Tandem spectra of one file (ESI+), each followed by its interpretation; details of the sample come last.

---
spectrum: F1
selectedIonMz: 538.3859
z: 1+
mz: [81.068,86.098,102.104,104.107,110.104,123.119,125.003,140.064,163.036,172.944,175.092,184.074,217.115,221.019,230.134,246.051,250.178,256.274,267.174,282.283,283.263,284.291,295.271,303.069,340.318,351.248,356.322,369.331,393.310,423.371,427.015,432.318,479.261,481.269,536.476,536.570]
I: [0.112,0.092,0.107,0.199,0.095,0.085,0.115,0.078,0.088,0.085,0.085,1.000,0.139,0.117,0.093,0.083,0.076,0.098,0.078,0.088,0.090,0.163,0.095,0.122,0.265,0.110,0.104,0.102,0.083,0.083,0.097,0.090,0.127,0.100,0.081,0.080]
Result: Level 3: LPC 19:0 | C27H56NO7P | [M+H]+. Branching and the place of the chain on the backbone are not determined. Elutes at 7.8 min.

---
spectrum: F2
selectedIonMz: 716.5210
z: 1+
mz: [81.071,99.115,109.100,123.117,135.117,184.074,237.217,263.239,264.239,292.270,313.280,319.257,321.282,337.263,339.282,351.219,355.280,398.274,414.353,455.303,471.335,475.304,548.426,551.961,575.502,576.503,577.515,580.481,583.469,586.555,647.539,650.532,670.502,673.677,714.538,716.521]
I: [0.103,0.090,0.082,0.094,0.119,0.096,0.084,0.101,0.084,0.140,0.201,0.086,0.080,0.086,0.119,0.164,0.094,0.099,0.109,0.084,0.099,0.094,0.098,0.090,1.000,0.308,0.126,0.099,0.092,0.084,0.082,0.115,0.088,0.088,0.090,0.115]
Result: The ion is C39H75NO8P+. Likely class: Glycerophospholipids. Elutes at 11.8 min.

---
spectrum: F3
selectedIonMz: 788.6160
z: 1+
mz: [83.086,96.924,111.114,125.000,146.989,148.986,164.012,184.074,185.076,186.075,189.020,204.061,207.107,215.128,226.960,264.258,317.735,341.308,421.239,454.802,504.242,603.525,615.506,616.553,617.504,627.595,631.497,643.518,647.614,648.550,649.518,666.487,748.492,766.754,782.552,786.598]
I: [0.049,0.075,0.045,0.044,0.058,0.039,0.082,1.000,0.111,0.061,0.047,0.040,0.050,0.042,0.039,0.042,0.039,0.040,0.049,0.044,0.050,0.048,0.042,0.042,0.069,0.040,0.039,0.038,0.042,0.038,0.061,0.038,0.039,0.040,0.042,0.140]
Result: Level 3: PC 36:1 | C44H86NO8P | [M+H]+. Elutes at 11.1 min.

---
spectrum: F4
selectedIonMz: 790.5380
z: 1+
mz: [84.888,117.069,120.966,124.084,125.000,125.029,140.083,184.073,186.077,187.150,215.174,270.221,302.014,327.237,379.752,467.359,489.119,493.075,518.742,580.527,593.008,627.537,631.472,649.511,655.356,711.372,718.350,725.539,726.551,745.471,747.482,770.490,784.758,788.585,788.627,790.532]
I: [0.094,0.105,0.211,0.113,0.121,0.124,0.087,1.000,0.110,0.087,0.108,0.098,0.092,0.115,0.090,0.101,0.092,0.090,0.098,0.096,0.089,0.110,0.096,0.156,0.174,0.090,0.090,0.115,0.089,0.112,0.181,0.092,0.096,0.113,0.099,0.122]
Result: Ion formula probably C45H77NO8P+. Elutes at 12.1 min.

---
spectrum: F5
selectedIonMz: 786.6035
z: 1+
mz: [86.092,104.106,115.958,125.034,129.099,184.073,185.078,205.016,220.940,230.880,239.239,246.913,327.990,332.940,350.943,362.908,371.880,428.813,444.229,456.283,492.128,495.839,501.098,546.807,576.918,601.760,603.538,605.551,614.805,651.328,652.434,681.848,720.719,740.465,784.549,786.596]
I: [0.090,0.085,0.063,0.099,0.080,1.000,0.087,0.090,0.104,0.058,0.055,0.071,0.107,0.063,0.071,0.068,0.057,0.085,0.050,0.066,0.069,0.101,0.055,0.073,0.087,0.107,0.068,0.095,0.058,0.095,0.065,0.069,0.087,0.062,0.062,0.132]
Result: Fragments are those of a phosphatidylcholine. Mass fits PC 36:2, C44H84NO8P, as [M+H]+. Sum composition; the individual chains are not resolved. Elutes at 13.5 min.

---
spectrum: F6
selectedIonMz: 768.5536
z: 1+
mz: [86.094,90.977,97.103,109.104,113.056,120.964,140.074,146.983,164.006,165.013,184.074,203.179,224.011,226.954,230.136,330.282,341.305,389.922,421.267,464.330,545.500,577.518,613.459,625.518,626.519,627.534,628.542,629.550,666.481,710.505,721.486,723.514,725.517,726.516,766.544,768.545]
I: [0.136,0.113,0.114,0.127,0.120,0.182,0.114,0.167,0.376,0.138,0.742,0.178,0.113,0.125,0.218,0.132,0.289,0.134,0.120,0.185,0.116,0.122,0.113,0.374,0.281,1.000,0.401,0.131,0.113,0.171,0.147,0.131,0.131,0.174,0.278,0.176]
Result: The ion is C43H79NO8P+. Elutes at 13.3 min.

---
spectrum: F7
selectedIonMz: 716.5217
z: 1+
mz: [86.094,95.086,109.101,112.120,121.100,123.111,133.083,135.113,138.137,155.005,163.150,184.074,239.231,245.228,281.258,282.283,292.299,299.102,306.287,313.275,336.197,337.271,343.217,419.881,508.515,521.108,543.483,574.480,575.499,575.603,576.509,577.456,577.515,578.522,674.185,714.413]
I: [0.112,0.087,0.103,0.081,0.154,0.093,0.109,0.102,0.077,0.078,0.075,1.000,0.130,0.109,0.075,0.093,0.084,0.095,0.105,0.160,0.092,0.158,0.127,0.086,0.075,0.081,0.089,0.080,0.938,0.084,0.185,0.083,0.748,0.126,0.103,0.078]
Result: The ion is C39H75NO8P+. Likely class: Glycerophospholipids. Elutes at 7.9 min.

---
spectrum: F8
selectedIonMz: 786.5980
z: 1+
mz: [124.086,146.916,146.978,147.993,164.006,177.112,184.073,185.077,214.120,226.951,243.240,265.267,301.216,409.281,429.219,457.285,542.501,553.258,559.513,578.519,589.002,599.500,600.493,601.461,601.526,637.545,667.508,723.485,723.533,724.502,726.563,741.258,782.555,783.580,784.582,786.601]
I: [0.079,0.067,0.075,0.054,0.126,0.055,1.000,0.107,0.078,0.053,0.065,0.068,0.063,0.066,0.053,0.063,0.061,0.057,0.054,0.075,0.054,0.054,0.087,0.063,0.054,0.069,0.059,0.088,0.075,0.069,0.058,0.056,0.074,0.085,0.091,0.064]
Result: The ion is C44H85NO8P+. Likely class: Glycerophospholipids. Elutes at 11.5 min.

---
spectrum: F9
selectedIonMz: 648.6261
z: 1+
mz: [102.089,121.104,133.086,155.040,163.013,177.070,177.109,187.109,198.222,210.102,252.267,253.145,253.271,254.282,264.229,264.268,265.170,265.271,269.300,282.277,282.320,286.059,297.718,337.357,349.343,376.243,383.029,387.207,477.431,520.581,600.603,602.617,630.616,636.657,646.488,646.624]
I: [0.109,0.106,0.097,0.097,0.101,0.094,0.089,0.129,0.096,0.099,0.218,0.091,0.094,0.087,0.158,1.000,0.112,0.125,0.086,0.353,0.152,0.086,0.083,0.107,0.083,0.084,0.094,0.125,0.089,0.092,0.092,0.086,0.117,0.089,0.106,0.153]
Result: [M+H]+ of Cer 18:1;O2/24:1, C42H81NO3 (rule-based lipid annotation). Elutes at 12.8 min.

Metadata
Source given for the study: Homo sapiens
Mass spectrometer: maXis
Preparation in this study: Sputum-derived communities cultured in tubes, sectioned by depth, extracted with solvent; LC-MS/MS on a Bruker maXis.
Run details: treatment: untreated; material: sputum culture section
Title: 3D WinCF Tubes
MassIVE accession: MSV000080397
